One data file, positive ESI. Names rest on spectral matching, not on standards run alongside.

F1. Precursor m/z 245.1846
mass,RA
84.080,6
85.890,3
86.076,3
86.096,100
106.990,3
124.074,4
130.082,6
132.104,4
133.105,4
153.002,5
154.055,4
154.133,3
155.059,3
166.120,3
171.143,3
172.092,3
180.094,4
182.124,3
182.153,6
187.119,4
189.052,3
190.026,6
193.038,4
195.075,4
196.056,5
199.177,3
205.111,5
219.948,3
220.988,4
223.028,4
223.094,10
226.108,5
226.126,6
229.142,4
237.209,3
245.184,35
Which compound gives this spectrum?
C12H25N2O3+; most likely C12H24N2O3 as [M+H]+. No structure assigned. Likely class: Carboxylic acids and derivatives. (p = 0.92). Elutes at 2.6 min.
Ranked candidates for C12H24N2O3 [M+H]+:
Leucylleucine, CC(C)CC(N)C(=O)NC(CC(C)C)C(=O)O (0.10)
H-Leu-Ile-OH, CCC(C)C(NC(=O)C(N)CC(C)C)C(=O)O (0.09)
2-(2-aminohexanoylamino)-4-methylpentanoic acid, CCCCC(N)C(=O)NC(CC(C)C)C(=O)O (0.07)
H-Ile-Leu-OH, CCC(C)C(N)C(=O)NC(CC(C)C)C(=O)O (0.04)
other (0.70)
Assigned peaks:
245.184 = C12H25N2O3+ (precursor)
182.153 = C11H20NO+ (loss of CH5NO2)
124.074 = C7H10NO+
86.096 = C5H12N+
84.080 = C5H10N+

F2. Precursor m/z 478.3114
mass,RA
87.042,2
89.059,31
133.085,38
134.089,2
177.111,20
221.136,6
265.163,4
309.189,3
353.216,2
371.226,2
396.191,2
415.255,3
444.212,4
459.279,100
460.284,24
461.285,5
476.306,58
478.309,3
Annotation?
Unassigned. Elutes at 2.9 min.

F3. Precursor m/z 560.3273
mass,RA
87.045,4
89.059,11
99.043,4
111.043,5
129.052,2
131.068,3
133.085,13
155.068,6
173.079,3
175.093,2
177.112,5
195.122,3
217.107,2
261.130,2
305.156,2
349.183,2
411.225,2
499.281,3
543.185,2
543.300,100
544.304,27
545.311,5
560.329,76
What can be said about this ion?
C24H50NO13+; most likely C24H46O13 as [M+NH4]+. No structure assigned. (p = 0.95). Elutes at 2.9 min.
Assigned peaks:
560.329 = C24H50NO13+ (precursor)
543.300 = C24H47O13+ (loss of NH3)
177.112 = C8H17O4+
133.085 = C6H13O3+
111.043 = C6H7O2+
99.043 = C5H7O2+
89.059 = C4H9O2+
87.045 = C4H7O2+

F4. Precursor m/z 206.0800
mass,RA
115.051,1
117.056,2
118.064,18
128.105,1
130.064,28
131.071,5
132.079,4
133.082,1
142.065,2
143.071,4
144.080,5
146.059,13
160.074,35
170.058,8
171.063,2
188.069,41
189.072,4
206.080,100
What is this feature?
[M+H]+ of Indolelactic acid (C11H11NO3); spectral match. c1cccc2[nH]cc(CC(O)C(=O)O)c12. Class: Indoles and derivatives. Elutes at 3.0 min.
Assigned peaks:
206.080 = C11H12NO3+ (precursor)
188.069 = C11H10NO2+ (loss of H2O)
170.058 = C11H8NO+ (loss of 2 H2O)
160.074 = C10H10NO+ (loss of CH2O2)
146.059 = C9H8NO+ (loss of C2H4O2)
144.080 = C10H10N+ (loss of CH2O3)
142.065 = C10H8N+ (loss of CH2O2 + H2O)
130.064 = C9H8N+ indolylmethyl (quinolinium)
118.064 = C8H8N+ (piece *c1c[nH]c2ccccc12)

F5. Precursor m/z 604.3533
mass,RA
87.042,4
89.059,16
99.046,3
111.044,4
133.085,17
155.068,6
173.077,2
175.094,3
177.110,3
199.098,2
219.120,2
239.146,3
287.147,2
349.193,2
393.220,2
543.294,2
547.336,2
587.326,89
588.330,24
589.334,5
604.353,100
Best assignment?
C26H54NO14+; most likely C26H50O14 as [M+NH4]+. No structure assigned. (p = 0.93). Elutes at 3.0 min.
Assigned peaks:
604.353 = C26H54NO14+ (precursor)
587.326 = C26H51O14+ (loss of NH3)
155.068 = C8H11O3+
133.085 = C6H13O3+
111.044 = C6H7O2+
89.059 = C4H9O2+

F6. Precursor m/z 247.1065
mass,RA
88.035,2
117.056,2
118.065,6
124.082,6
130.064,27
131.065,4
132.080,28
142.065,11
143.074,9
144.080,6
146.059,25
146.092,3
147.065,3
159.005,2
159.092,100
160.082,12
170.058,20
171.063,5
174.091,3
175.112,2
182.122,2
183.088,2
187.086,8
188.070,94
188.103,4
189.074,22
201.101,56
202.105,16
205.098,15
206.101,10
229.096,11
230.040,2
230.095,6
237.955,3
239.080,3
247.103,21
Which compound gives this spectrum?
N-Acetyltryptophan, C13H14N2O3, [M+H]+, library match (level 2). SMILES CC(=O)NC(Cc1c[nH]c2ccccc12)C(=O)O. Compound class: Organic acids and derivatives > Carboxylic acids and derivatives. Elutes at 3.0 min.
Assigned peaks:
229.096 = C13H13N2O2+ (loss of H2O)
205.098 = C11H13N2O2+ (loss of C2H2O)
201.101 = C12H13N2O+ (loss of CH2O2)
188.070 = C11H10NO2+ (piece *C(Cc1c[nH]c2ccccc12)C(=O)O)
187.086 = C11H11N2O+ (loss of C2H4O2)
170.058 = C11H8NO+ (loss of C2H7NO2)
159.092 = C10H11N2+ tryptophan immonium
146.059 = C9H8NO+
144.080 = C10H10N+
142.065 = C10H8N+
132.080 = C9H10N+ (piece *Cc1c[nH]c2ccccc12)
130.064 = C9H8N+ indolylmethyl (quinolinium)
118.065 = C8H8N+ (piece *c1c[nH]c2ccccc12)

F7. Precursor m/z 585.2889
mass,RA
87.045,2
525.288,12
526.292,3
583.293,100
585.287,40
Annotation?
Unassigned. Elutes at 3.0 min.

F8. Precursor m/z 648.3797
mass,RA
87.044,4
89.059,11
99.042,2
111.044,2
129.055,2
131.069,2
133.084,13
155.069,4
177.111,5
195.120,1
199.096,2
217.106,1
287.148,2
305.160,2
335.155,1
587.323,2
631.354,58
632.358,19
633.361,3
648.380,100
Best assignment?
C28H58NO15+; most likely C28H54O15 as [M+NH4]+. No structure assigned. (p = 0.94). Elutes at 3.1 min.
Ranked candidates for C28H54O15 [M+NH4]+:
OCCOCCOCCOCCOCCOCCOC1COC2C(OCCOCCOCCOCCOCCO)COC12 (in silico) (0.08)
O=C(O)CCCCC(=O)OCCOCCOCCOCCOCCOCCOCCOCCOCCOCCOCCO (0.05)
other (0.87)
Assigned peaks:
648.380 = C28H58NO15+ (precursor)
631.354 = C28H55O15+ (loss of NH3)
177.111 = C8H17O4+
155.069 = C8H11O3+
133.084 = C6H13O3+
111.044 = C6H7O2+
99.042 = C5H7O2+
89.059 = C4H9O2+
87.044 = C4H7O2+

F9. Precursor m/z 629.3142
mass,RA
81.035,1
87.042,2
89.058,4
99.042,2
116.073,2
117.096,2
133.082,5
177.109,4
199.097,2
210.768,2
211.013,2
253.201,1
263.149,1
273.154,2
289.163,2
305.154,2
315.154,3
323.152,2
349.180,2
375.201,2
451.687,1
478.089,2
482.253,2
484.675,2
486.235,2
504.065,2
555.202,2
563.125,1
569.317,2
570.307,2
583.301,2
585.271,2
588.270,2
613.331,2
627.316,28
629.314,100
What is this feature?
Unassigned. Elutes at 3.1 min.

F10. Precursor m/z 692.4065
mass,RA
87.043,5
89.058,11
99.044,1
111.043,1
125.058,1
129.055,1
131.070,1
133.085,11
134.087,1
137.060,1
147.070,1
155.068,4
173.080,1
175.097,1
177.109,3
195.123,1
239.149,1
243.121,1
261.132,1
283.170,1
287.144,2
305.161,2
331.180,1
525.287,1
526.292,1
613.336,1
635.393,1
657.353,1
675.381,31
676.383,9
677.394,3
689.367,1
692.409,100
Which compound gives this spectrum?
C30H62NO16+; most likely C30H58O16 as [M+NH4]+. No structure assigned. (p = 0.91). Elutes at 3.2 min.
Ranked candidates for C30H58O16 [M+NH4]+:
OCCOCCOCCOCCOCCOCCOC1COC2C(OCCOCCOCCOCCOCCOCCO)COC12 (in silico) (0.08)
O=C(O)CCCCC(=O)OCCOCCOCCOCCOCCOCCOCCOCCOCCOCCOCCOCCO (0.04)
O=C(CCCCC(=O)OCCOCCOCCOCCOCCOCCO)OCCOCCOCCOCCOCCOCCO (in silico) (0.03)
other (0.85)
Assigned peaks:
692.409 = C30H62NO16+ (precursor)
675.381 = C30H59O16+ (loss of NH3)
287.144 = C21H19O+
261.132 = C12H21O6+
173.080 = C8H13O4+
155.068 = C8H11O3+
133.085 = C6H13O3+
129.055 = C6H9O3+
111.043 = C6H7O2+
99.044 = C5H7O2+
89.058 = C4H9O2+
87.043 = C4H7O2+

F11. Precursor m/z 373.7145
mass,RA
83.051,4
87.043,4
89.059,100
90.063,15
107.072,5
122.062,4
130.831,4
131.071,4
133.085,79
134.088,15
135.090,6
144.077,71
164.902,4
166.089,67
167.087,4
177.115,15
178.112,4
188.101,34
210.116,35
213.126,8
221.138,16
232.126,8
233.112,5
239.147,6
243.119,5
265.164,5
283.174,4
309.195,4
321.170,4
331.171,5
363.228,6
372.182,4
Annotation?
Unknown. Elutes at 3.3 min.

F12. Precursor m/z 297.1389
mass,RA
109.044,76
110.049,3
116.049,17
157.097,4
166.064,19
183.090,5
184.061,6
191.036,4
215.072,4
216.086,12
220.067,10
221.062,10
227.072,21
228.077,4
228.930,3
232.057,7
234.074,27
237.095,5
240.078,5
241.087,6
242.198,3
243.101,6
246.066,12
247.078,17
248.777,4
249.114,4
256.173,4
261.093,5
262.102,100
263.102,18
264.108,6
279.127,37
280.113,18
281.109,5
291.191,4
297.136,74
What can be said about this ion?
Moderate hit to Didesmethyl-citalopram, N#Cc1ccc2c(c1)COC2(CCCN)c1ccc(F)cc1; C18H17FN2O as [M+H]+. The formula is firmer than the structure. Elutes at 3.9 min.
Assigned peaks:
297.136 = C18H18FN2O+ (precursor)
280.113 = C18H15FNO+ (loss of NH3)
279.127 = C18H16FN2+ (loss of H2O)
262.102 = C18H13FN+ (loss of H2O + NH3)
183.090 = C12H11N2+
166.064 = C12H8N+
116.049 = C8H6N+
109.044 = C7H6F+

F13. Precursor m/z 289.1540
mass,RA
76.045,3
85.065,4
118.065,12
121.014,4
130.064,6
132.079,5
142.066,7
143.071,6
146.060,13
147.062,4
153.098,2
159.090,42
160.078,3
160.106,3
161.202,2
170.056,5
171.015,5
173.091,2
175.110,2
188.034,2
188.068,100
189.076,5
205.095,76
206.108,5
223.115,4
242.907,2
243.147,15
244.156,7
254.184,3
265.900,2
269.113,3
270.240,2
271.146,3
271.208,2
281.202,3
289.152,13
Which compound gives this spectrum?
Level 3: C16H20N2O3 | [M+H]+ | Trp-C5:0 or isomer | CCCCC(=O)NC(Cc1c[nH]c2ccccc12)C(=O)O. Elutes at 4.0 min.
Assigned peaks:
289.152 = C16H21N2O3+ (precursor)
243.147 = C15H19N2O+ (loss of CH2O2)
205.095 = C11H13N2O2+ (loss of C5H8O)
188.068 = C11H10NO2+
159.090 = C10H11N2+
146.060 = C9H8NO+
132.079 = C9H10N+
130.064 = C9H8N+
118.065 = C8H8N+
85.065 = C5H9O+

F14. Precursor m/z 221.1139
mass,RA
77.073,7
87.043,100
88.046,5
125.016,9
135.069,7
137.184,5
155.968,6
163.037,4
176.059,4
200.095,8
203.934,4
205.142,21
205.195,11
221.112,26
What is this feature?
Not annotated. Elutes at 4.1 min.

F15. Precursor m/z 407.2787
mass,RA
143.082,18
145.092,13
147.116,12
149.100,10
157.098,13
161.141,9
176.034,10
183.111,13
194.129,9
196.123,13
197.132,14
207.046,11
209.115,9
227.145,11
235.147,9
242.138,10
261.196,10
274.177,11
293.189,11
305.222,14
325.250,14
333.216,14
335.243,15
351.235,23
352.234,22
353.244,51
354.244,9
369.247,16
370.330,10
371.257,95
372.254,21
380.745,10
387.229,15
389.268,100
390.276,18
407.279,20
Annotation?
Composition C24H39O5+; not identified further. Likely class: Steroids and steroid derivatives. (p = 1.00). Elutes at 4.2 min.
Assigned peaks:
407.279 = C24H39O5+ (precursor)
389.268 = C24H37O4+ (loss of H2O)
371.257 = C24H35O3+ (loss of 2 H2O)
353.244 = C24H33O2+ (loss of 3 H2O)
325.250 = C23H33O+ (loss of CH6O4)
305.222 = C23H29+
293.189 = C21H25O+
209.115 = C12H17O3+
197.132 = C15H17+
147.116 = C11H15+

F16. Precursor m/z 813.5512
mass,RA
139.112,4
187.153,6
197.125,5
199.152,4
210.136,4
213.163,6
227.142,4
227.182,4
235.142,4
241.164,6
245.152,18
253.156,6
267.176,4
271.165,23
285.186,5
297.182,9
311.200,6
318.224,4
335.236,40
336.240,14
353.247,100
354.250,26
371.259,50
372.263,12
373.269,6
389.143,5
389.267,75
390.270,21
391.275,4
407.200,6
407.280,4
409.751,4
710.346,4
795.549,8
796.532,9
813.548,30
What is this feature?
Composition C48H77O10+; not identified further. Likely class: Steroids and steroid derivatives. (p = 1.00). Elutes at 4.5 min.
Assigned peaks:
813.548 = C48H77O10+ (precursor)
407.200 = C29H27O2+
389.267 = C24H37O4+
389.143 = C17H25O10+
373.269 = C24H37O3+
371.259 = C24H35O3+
353.247 = C24H33O2+
335.236 = C24H31O+
311.200 = C21H27O2+
297.182 = C20H25O2+
271.165 = C18H23O2+
253.156 = C18H21O+
245.152 = C16H21O2+
213.163 = C16H21+

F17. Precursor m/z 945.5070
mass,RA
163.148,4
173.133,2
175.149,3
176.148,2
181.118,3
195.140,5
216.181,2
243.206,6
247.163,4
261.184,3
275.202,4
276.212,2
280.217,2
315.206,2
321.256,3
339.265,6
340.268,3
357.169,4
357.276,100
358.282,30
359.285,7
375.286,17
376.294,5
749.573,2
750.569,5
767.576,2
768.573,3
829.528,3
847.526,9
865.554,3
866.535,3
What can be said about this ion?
Composition C48H81O14S2+; not identified further. (p = 0.99). Elutes at 4.5 min.
Ranked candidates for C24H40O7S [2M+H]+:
Ursodeoxycholic acid 3-sulfate, CC(CCC(=O)O)C1CCC2C3C(O)CC4CC(OS(=O)(=O)O)CCC4(C)C3CCC12C (0.13)
CC(CCC(=O)O)C1CCC2C3CCC4CC(OS(=O)(=O)O)CCC4(C)C3CC(O)C12C (0.12)
deoxycholic acid 12-sulfate, CC(CCC(=O)O)C1CCC2C3CCC4CC(O)CCC4(C)C3CC(OS(=O)(=O)O)C12C (0.06)
Chenodeoxycholic acid sulfate, CC(CCC(=O)O)C1CCC2C3C(OS(=O)(=O)O)CC4CC(O)CCC4(C)C3CCC12C (0.04)
other (0.65)
Assigned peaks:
375.286 = C24H39O3+
357.276 = C24H37O2+
339.265 = C24H35O+
163.148 = C12H19+

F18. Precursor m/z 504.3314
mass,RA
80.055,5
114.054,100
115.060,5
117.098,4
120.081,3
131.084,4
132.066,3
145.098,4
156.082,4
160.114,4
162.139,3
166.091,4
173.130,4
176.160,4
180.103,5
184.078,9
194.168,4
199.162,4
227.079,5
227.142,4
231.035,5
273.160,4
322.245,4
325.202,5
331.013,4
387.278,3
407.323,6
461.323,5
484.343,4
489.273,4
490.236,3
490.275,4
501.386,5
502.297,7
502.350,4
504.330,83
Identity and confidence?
Composition C29H46NO6+; not identified further. (p = 0.91). Elutes at 4.5 min.
Ranked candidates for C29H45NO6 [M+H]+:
C#CCC(NC(=O)CCC(C)C1CCC2C3C(O)CC4CC(O)CCC4(C)C3CC(O)C12C)C(=O)O (0.14)
other (0.86)
Assigned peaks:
504.330 = C29H46NO6+ (precursor)
461.323 = C28H45O5+ (loss of HNCO)
273.160 = C21H21+
173.130 = C13H17+
131.084 = C10H11+
114.054 = C5H8NO2+

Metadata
Sample origin: Homo sapiens
Instrument: maXis
Study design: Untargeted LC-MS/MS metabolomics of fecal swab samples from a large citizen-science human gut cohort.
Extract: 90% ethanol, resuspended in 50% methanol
Clinical group: unhealthy (not otherwise specified)
Material: feces
Title: AmericanGut3K dataset
MassIVE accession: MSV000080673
